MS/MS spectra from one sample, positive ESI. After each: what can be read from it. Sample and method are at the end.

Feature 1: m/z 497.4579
strong (>30%): 57.071 [C4H9+] 71.086 [C5H11+] 85.102 [C6H13+] 101.060 [C5H9O2+] 111.045 [C6H7O2+] 129.055 [C6H9O3+] 147.065 [C6H11O4+]
medium (5-30%): 55.055 [C4H7+] 83.050 [C5H7O+] 87.045 [C4H7O2+] 89.060 99.117 [C7H15+] 113.133 [C8H17+] 133.086 297.243 [C18H33O3+] 311.258 [C19H35O3+] 315.254 [C18H35O4+]
Ion formula C31H61O4+; adduct and structure open. RT = 16.6 min

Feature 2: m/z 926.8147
strong (>30%): 67.055 [C5H7+] 69.071 [C5H9+] 81.071 [C6H9+] 93.070 [C7H9+] 95.086 [C7H11+] 109.102 [C8H13+] 121.102 [C9H13+] 603.536 [C39H71O4+] 627.536 [C41H71O4+] 629.551 [C41H73O4+]
medium (5-30%): 71.086 [C5H11+] 79.055 [C6H7+] 83.086 [C6H11+] 91.055 [C7H7+] 97.102 [C7H13+] 105.070 [C8H9+] 107.086 [C8H11+] 123.117 [C9H15+] 135.117 [C10H15+] 149.133 [C11H17+] 289.252 [C20H33O+] 577.519 [C37H69O4+] 601.520 [C39H69O4+] 604.539 628.539 630.553 653.551 [C43H73O4+] 909.788 [C59H105O6+ loss of NH3]
Level 3: TG 56:5 | C59H104O6 | [M+NH4]+. RT = 16.6 min

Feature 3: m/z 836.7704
strong (>30%): 59.061 67.055 [C5H7+] 69.071 [C5H9+] 71.086 [C5H11+] 81.071 [C6H9+] 83.086 [C6H11+] 95.086 [C7H11+] 97.102 [C7H13+] 109.102 [C8H13+] 537.489 [C34H65O4+] 549.488 [C35H65O4+] 563.504 [C36H67O4+] 577.520 [C37H69O4+]
medium (5-30%): 79.055 [C6H7+] 85.102 [C6H13+] 93.071 [C7H9+] 107.086 [C8H11+] 111.117 [C8H15+] 121.102 [C9H13+] 123.117 [C9H15+] 135.117 [C10H15+] 137.133 [C10H17+] 538.492 550.492 564.508 565.520 [C36H69O4+] 578.523 591.535 [C38H71O4+]
Level 3: TG 49:1 | C52H98O6 | [M+NH4]+. RT = 16.6 min

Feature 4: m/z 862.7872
strong (>30%): 67.055 [C5H7+] 69.071 [C5H9+] 81.071 [C6H9+] 83.086 [C6H11+] 95.086 [C7H11+] 109.102 [C8H13+] 563.504 [C36H67O4+] 577.519 [C37H69O4+] 589.520 [C38H69O4+]
medium (5-30%): 71.086 [C5H11+] 79.055 [C6H7+] 85.102 [C6H13+] 93.071 [C7H9+] 97.102 [C7H13+] 107.086 [C8H11+] 111.117 [C8H15+] 121.102 [C9H13+] 123.117 [C9H15+] 135.117 [C10H15+] 265.253 [C18H33O+] 564.508 565.520 [C36H69O4+] 575.504 [C37H67O4+] 578.521 590.522 591.536 [C38H71O4+] 603.536 [C39H71O4+] 604.540
triacylglycerol; TG 51:2; C54H100O6; [M+NH4]+. Only the total of carbons and double bonds is known. RT = 16.6 min

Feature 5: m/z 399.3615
strong (>30%): 399.363 [C28H47O+ precursor]
medium (5-30%): 69.071 [C5H9+] 81.071 [C6H9+] 83.086 [C6H11+] 95.086 [C7H11+] 105.071 [C8H9+] 109.102 [C8H13+] 133.102 [C10H13+] 147.117 [C11H15+] 159.117 [C12H15+] 173.133 [C13H17+] 367.336 [C27H43+ loss of CH4O] 368.339
weak (<5%): 57.071 [C4H9+] 59.061 67.055 [C5H7+] 71.086 [C5H11+] 93.070 [C7H9+] 107.086 [C8H11+] 119.086 [C9H11+] 121.101 [C9H13+] 123.117 [C9H15+] 131.086 [C10H11+] 135.117 [C10H15+] 145.101 [C11H13+] 149.133 [C11H17+] 157.102 [C12H13+] 161.133 [C12H17+]
Ion formula C28H47O+; adduct and structure open. Class: Steroids and steroid derivatives. RT = 16.6 min

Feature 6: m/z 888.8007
strong (>30%): 67.055 [C5H7+] 69.071 [C5H9+] 81.071 [C6H9+] 95.086 [C7H11+] 589.520 [C38H69O4+] 591.536 [C38H71O4+] 603.536 [C39H71O4+]
medium (5-30%): 71.086 [C5H11+] 79.055 [C6H7+] 83.086 [C6H11+] 93.071 [C7H9+] 97.102 [C7H13+] 107.086 [C8H11+] 109.102 [C8H13+] 111.117 [C8H15+] 121.102 [C9H13+] 123.117 [C9H15+] 135.117 [C10H15+] 149.133 [C11H17+] 265.252 [C18H33O+] 575.503 [C37H67O4+] 590.523 592.539 601.520 [C39H69O4+] 602.524 604.539 615.539 [C40H71O4+]
weak (<5%): 85.102 [C6H13+]
Level 3: TG 53:3 | C56H102O6 | [M+NH4]+. RT = 16.6 min

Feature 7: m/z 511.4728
strong (>30%): 57.071 [C4H9+] 71.086 [C5H11+] 85.102 [C6H13+] 101.060 [C5H9O2+] 111.045 [C6H7O2+] 129.055 [C6H9O3+] 147.066 [C6H11O4+] 311.258 [C19H35O3+]
medium (5-30%): 59.061 83.050 [C5H7O+] 88.113 89.060 91.931 99.117 [C7H15+] 113.133 [C8H17+] 133.086 312.263 329.269 [C19H37O4+]
weak (<5%): 55.055 [C4H7+] 72.090 73.029 [C3H5O2+] 127.148 [C9H19+] 327.203 470.333
Ion formula C32H63O4+; adduct and structure open. RT = 16.7 min

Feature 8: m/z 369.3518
strong (>30%): 81.071 [C6H9+] 95.086 [C7H11+] 109.102 [C8H13+] 147.117 [C11H15+] 161.133 [C12H17+] 369.352 [C27H45+ precursor]
medium (5-30%): 67.055 [C5H7+] 69.071 [C5H9+] 71.086 [C5H11+] 83.086 [C6H11+] 93.071 [C7H9+] 97.102 [C7H13+] 105.070 [C8H9+] 107.086 [C8H11+] 111.117 [C8H15+] 119.086 [C9H11+] 121.102 [C9H13+] 123.117 [C9H15+] 133.101 [C10H13+] 135.117 [C10H15+] 149.133 [C11H17+] 163.148 [C12H19+] 175.148 [C13H19+] 189.164 [C14H21+] 201.164 [C15H21+] 203.180 [C15H23+] 215.180 [C16H23+] 257.227 [C19H29+]
Ion formula C27H45+; adduct and structure open. Possibly formed in the source. RT = 16.7 min

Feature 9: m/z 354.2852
strong (>30%): 103.076 [C5H11O2+]
medium (5-30%): 59.050 [C3H7O+] 87.045 [C4H7O2+] 175.133 [C9H19O3+]
weak (<5%): 104.079
Ion C17H40NO6+, likely [M+NH4]+ of C17H36O6; structure open. RT = 16.7 min.
Ranked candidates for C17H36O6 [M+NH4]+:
0.42 CCCCOCCOCCOCOCCOCCOCCCC
0.58 none of these

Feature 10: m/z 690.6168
strong (>30%): 369.352 [C27H45+]
medium (5-30%): 69.071 [C5H9+] 71.086 [C5H11+] 81.071 [C6H9+] 83.086 [C6H11+] 93.070 [C7H9+] 95.086 [C7H11+] 97.102 [C7H13+] 105.070 [C8H9+] 107.086 [C8H11+] 109.102 [C8H13+] 119.086 [C9H11+] 121.102 [C9H13+] 123.117 [C9H15+] 133.101 [C10H13+] 135.117 [C10H15+] 147.117 [C11H15+] 149.133 [C11H17+] 161.133 [C12H17+] 175.148 [C13H19+] 189.164 [C14H21+] 215.180 [C16H23+] 243.211 [C18H27+] 370.355
weak (<5%): 67.055 [C5H7+] 203.180 [C15H23+] 259.243 [C19H31+]
[M+NH4]+ of CE 20:4, C47H76O2 (rule-based lipid annotation). RT = 16.7 min

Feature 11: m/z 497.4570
strong (>30%): 57.071 [C4H9+] 71.086 [C5H11+] 85.102 [C6H13+] 101.060 [C5H9O2+] 111.045 [C6H7O2+] 129.055 [C6H9O3+] 147.065 [C6H11O4+]
medium (5-30%): 55.055 [C4H7+] 59.061 83.050 [C5H7O+] 87.045 [C4H7O2+] 89.060 91.930 99.117 [C7H15+] 113.133 [C8H17+] 283.175 297.244 [C18H33O3+] 311.259 [C19H35O3+] 315.255 [C18H35O4+]
weak (<5%): 133.086
Ion formula C31H61O4+; adduct and structure open. RT = 16.7 min

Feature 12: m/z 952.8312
strong (>30%): 67.055 [C5H7+] 69.071 [C5H9+] 71.086 [C5H11+] 81.071 [C6H9+] 83.086 [C6H11+] 85.102 [C6H13+] 88.113 91.055 [C7H7+] 93.071 [C7H9+] 95.086 [C7H11+] 97.102 [C7H13+] 109.102 [C8H13+] 579.534 [C37H71O4+] 580.539 605.550 [C39H73O4+] 631.564 650.458 651.446 678.486 679.486 883.763 [C56H101NO6+•]
medium (5-30%): 69.046 79.055 [C6H7+] 119.086 [C9H11+] 121.101 [C9H13+] 123.117 [C9H15+] 133.102 [C10H13+] 884.765 [C60H100O4+•]
Ion formula C61H110NO6+; adduct and structure open. RT = 16.8 min

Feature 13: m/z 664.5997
strong (>30%): 91.931 369.352 [C27H45+]
medium (5-30%): 57.071 [C4H9+] 58.066 59.061 67.922 73.029 [C3H5O2+] 81.071 [C6H9+] 83.086 [C6H11+] 93.070 [C7H9+] 95.086 [C7H11+] 105.070 [C8H9+] 107.086 [C8H11+] 109.101 [C8H13+] 133.102 [C10H13+] 147.117 [C11H15+] 149.132 [C11H17+] 161.133 [C12H17+] 175.148 [C13H19+] 293.326 327.077 352.394 [C24H50N+] 370.353 384.211 431.478 496.269 551.328 608.390
Ion formula C45H78NO2+; adduct and structure open. RT = 16.8 min

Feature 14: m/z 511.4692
strong (>30%): 57.071 [C4H9+] 71.086 [C5H11+] 85.102 [C6H13+] 101.060 [C5H9O2+] 111.044 [C6H7O2+] 129.055 [C6H9O3+] 147.065 [C6H11O4+]
medium (5-30%): 55.055 [C4H7+] 83.050 [C5H7O+] 89.061 91.928 91.934 99.117 [C7H15+] 113.133 [C8H17+] 311.259 [C19H35O3+] 312.262 327.202 329.270 [C19H37O4+]
Ion formula C32H63O4+; adduct and structure open. RT = 16.8 min

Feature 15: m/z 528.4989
strong (>30%): 57.071 [C4H9+] 71.086 [C5H11+] 85.102 [C6H13+] 101.060 [C5H9O2+] 111.045 [C6H7O2+] 129.055 [C6H9O3+] 311.258
medium (5-30%): 59.061 88.113 99.118 [C7H15+] 113.133 [C8H17+] 147.065 [C6H11O4+] 329.269 [C19H37O4+] 511.470 512.478
weak (<5%): 89.061 91.930 102.128
Ion formula C32H66NO4+; adduct and structure open. RT = 16.8 min

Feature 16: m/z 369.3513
strong (>30%): 95.086 [C7H11+] 147.117 [C11H15+] 161.133 [C12H17+] 369.352 [C27H45+ precursor]
medium (5-30%): 67.055 [C5H7+] 69.071 [C5H9+] 71.086 [C5H11+] 81.071 [C6H9+] 83.086 [C6H11+] 93.071 [C7H9+] 97.102 [C7H13+] 105.070 [C8H9+] 107.086 [C8H11+] 109.102 [C8H13+] 111.117 [C8H15+] 119.086 [C9H11+] 121.101 [C9H13+] 123.117 [C9H15+] 133.101 [C10H13+] 135.117 [C10H15+] 149.133 [C11H17+] 163.148 [C12H19+] 175.148 [C13H19+] 189.164 [C14H21+] 215.180 [C16H23+] 233.227 [C17H29+] 259.243 [C19H31+] 287.273 [C21H35+ loss of C6H10]
Ion formula C27H45+; adduct and structure open. Possibly formed in the source. RT = 16.8 min

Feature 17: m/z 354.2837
strong (>30%): 103.076 [C5H11O2+]
medium (5-30%): 59.050 [C3H7O+] 87.045 [C4H7O2+] 175.133 [C9H19O3+]
Ion C17H40NO6+, likely [M+NH4]+ of C17H36O6; structure open. RT = 16.8 min.
Ranked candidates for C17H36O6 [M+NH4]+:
0.42 CCCCOCCOCCOCOCCOCCOCCCC
0.58 none of these

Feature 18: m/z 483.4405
strong (>30%): 57.071 [C4H9+] 71.086 [C5H11+] 85.102 [C6H13+] 89.060 101.060 [C5H9O2+] 111.044 [C6H7O2+] 129.055 [C6H9O3+] 147.065 [C6H11O4+] 283.176
medium (5-30%): 59.061 83.050 [C5H7O+] 99.117 [C7H15+] 133.086 283.226 [C17H31O3+] 284.181 297.242 [C18H33O3+]
weak (<5%): 55.055 [C4H7+] 65.975 70.911 88.112 90.053 90.977 267.032 352.063
Ion C30H59O4+, likely [M+H]+ of C30H58O4; structure open. RT = 16.8 min.
Ranked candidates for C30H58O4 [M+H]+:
0.24 bis(10-methylundecyl) hexanedioate, CC(C)CCCCCCCCCOC(=O)CCCCC(=O)OCCCCCCCCCC(C)C
0.09 didodecyl hexanedioate, CCCCCCCCCCCCOC(=O)CCCCC(=O)OCCCCCCCCCCCC
0.05 bis(2-ethyldecyl) hexanedioate, CCCCCCCCC(CC)COC(=O)CCCCC(=O)OCC(CC)CCCCCCCC
0.04 bis(2-butyloctyl) hexanedioate, CCCCCCC(CCCC)COC(=O)CCCCC(=O)OCC(CCCC)CCCCCC
0.58 none of these

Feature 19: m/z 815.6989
strong (>30%): 184.074
medium (5-30%): 86.097 [C5H12N+] 125.000 [C2H6O4P+]
weak (<5%): 60.082 [C3H10N+] 185.077
Fragments are those of a sphingomyelin. Mass fits SM 42:1;O2, C47H95N2O6P, as [M+H]+. RT = 16.9 min

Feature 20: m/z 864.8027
strong (>30%): 69.071 [C5H9+] 71.086 [C5H11+] 81.071 [C6H9+] 83.086 [C6H11+] 95.086 [C7H11+] 109.102 [C8H13+] 565.519 [C36H69O4+] 577.519 [C37H69O4+] 591.536 [C38H71O4+]
medium (5-30%): 67.055 [C5H7+] 79.055 [C6H7+] 85.102 [C6H13+] 93.070 [C7H9+] 97.102 [C7H13+] 107.086 [C8H11+] 111.117 [C8H15+] 121.102 [C9H13+] 123.117 [C9H15+] 135.117 [C10H15+] 137.132 [C10H17+] 265.252 [C18H33O+] 563.506 [C36H67O4+] 566.524 578.522 592.538 605.548
weak (<5%): 239.237 [C16H31O+]
[M+NH4]+ of TG 51:1, C54H102O6 (rule-based lipid annotation). RT = 16.9 min

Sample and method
Species: Homo sapiens
Mass spectrometer: Q-Exactive
Preparation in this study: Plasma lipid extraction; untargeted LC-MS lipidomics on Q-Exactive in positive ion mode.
Material: plasma
Clinical group: normal control
Method: positive mode LC-MS, Q-Exactive
Project: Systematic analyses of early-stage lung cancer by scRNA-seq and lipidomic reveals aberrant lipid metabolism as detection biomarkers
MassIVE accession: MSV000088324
